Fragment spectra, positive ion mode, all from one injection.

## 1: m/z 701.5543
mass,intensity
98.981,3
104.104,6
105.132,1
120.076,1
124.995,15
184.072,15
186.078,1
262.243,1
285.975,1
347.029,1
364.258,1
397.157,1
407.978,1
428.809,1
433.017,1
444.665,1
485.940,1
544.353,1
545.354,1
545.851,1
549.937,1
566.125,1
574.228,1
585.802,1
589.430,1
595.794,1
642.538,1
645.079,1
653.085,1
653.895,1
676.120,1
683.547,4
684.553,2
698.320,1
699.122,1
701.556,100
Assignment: Assigned ions: 683.547 C39H76N2O5P+, 589.430 C31H62N2O6P+, 184.072 C5H15NO4P+. sphingomyelin; SM 34:2;O2; C39H77N2O6P; [M+H]+. Only the total of carbons and double bonds is known. Retention 15.7 min.

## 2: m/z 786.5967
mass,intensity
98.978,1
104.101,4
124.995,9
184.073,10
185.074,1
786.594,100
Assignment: phosphatidylcholine; PC 36:2; C44H84NO8P; [M+H]+. Sum composition; the individual chains are not resolved. Retention 17.0 min.

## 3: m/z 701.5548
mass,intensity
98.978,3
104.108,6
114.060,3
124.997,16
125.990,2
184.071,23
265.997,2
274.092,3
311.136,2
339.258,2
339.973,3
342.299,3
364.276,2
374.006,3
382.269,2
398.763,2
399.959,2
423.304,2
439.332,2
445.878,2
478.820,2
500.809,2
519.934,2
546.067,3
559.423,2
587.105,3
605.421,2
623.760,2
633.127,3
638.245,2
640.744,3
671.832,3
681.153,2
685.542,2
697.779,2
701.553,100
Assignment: Fragments are those of a sphingomyelin. Mass fits SM 34:2;O2, C39H77N2O6P, as [M+H]+. Retention 16.8 min.

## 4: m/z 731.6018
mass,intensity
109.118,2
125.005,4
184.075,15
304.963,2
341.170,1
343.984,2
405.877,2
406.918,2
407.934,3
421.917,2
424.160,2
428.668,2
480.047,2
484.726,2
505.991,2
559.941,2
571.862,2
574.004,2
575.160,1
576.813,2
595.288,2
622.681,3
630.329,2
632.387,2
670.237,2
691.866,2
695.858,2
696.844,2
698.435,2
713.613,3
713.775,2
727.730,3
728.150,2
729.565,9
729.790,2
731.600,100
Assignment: Level 3: SM 36:1;O2 | C41H83N2O6P | [M+H]+. Retention 16.5 min.

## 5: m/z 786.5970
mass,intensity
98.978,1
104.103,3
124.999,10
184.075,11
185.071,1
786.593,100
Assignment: Assigned ions: 184.075 C12H10NO+, 124.999 C2H6O4P+. Lipid: PC 36:2 (C44H84NO8P, [M+H]+). Sum composition; the individual chains are not resolved. Retention 17.5 min.

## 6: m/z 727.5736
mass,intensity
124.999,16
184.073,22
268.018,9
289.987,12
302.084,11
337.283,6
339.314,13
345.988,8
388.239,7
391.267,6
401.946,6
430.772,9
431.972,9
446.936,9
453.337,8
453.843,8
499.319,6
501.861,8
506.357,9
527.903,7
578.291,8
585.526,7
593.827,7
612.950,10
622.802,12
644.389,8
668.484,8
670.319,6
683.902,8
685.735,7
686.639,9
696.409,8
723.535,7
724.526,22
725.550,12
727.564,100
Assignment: Main product ions: 506.357 C26H53NO6P+, 499.319 C27H48O6P+, 391.267 C19H40N2O4P+. SM 36:3;O2, C41H79N2O6P, [M+H]+; sphingomyelin by its class-specific fragments. Retention 17.3 min.

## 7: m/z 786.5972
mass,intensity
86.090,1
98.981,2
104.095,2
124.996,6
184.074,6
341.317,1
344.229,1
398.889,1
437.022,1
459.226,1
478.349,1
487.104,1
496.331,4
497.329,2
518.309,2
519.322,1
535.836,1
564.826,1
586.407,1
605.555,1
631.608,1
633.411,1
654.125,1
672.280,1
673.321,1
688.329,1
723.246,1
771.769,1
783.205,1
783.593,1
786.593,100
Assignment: Fragments: 605.555 C36H78O4P+, 478.349 C28H48NO5+, 341.317 C25H41+. Lipid: PC 36:2 (C44H84NO8P, [M+H]+). Retention 15.3 min.

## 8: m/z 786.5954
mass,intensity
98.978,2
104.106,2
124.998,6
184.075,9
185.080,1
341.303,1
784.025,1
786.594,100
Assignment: [M+H]+ of PC 36:2, C44H84NO8P (rule-based lipid annotation). Only the total of carbons and double bonds is known. Retention 16.5 min.

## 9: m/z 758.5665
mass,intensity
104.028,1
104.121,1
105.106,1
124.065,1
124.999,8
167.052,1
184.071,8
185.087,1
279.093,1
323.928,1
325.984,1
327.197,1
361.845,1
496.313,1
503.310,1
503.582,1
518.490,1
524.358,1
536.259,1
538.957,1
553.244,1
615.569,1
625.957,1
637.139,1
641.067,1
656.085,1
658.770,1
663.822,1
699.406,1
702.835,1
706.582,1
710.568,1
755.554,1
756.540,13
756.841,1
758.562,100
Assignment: Peaks explained: 518.490 C34H64NO2+, 503.310 C26H48O7P+, 184.071 C5H15NO4P+, 124.999 C2H6O4P+. Lipid: PC 34:2 (C42H80NO8P, [M+H]+). Retention 16.8 min.

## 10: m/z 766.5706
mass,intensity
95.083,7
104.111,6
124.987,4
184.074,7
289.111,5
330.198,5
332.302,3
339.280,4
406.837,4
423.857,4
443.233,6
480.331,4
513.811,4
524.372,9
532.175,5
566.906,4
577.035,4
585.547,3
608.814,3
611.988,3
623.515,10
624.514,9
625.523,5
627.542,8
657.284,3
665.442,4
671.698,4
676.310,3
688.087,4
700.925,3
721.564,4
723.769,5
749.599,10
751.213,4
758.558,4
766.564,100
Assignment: [M+H]+ of PC O-36:5, C44H80NO7P (rule-based lipid annotation). Only the total of carbons and double bonds is known. Retention 17.3 min.

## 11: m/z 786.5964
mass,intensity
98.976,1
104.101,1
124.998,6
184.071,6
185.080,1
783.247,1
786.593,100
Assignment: Fragments are those of a phosphatidylcholine. Mass fits PC 36:2, C44H84NO8P, as [M+H]+. Retention 16.8 min.

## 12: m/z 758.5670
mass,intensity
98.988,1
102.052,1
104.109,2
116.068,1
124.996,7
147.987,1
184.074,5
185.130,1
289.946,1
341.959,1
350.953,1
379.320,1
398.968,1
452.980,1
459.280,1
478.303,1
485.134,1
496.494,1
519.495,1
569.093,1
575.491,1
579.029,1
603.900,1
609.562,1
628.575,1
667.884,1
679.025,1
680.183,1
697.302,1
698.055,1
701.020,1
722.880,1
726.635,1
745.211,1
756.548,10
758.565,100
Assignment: phosphatidylcholine; PC 34:2; C42H80NO8P; [M+H]+. Only the total of carbons and double bonds is known. Retention 16.4 min.

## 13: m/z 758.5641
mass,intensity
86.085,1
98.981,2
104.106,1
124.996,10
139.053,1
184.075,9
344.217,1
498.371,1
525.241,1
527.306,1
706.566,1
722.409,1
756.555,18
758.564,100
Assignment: phosphatidylcholine; PC 34:2; C42H80NO8P; [M+H]+. Only the total of carbons and double bonds is known. Retention 17.9 min.

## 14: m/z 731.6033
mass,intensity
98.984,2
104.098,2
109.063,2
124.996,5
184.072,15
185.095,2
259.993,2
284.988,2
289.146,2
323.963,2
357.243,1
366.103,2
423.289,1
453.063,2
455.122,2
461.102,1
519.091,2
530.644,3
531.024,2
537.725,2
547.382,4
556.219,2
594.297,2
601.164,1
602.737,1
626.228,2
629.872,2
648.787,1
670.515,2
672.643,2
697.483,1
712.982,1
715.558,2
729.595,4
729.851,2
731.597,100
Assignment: Assigned ions: 547.382 C28H56N2O6P+, 184.072 C5H15NO4P+, 109.063 C7H9O+. sphingomyelin; SM 36:1;O2; C41H83N2O6P; [M+H]+. Only the total of carbons and double bonds is known. Retention 17.1 min.

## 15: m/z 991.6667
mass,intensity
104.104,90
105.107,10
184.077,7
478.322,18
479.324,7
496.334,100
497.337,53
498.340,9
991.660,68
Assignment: The ion is C48H101N2O14P2+. Estimated probability 0.98. Retention 15.3 min.

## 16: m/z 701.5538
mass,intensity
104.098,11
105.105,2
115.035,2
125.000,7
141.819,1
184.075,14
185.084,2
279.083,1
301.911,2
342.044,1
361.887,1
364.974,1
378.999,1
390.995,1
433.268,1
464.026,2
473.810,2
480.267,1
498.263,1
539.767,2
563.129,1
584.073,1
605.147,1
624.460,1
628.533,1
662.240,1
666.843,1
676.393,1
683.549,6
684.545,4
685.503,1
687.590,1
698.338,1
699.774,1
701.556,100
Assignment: Peaks explained: 184.075 C12H10NO+, 125.000 C2H6O4P+. SM 34:2;O2, C39H77N2O6P, [M+H]+; sphingomyelin by its class-specific fragments. Only the total of carbons and double bonds is known. Retention 16.3 min.

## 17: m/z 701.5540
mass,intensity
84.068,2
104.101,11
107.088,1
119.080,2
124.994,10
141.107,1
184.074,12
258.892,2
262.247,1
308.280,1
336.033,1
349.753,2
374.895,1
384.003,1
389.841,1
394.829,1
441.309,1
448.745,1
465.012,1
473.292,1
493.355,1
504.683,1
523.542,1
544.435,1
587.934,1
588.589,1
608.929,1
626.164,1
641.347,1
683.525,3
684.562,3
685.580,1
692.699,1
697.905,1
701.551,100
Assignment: Fragment formulas: 523.542 C35H71O2+, 119.080 C4H11N2O2+. Lipid: SM 34:2;O2 (C39H77N2O6P, [M+H]+). Retention 16.3 min.

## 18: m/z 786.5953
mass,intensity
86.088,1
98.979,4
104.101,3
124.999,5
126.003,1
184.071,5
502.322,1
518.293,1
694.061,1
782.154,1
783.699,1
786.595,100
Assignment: Lipid: PC 36:2 (C44H84NO8P, [M+H]+). Only the total of carbons and double bonds is known. Retention 15.9 min.

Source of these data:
Organism: Homo sapiens
Instrument: micrOTOF-Q II
Method: reverse phase C18, ESI positive, micrOTOF-Q II
Extract: acetonitrile-methanol (1:1)
Material: blood
Clinical group: COVID-19 (SARS-CoV-2), hospitalized
Project: Randomized clinical trial for the treatment of moderate to severe cases of the disease caused by the new coronavirus-2019 with chloroquine and placebo versus chloroquine and colchicine
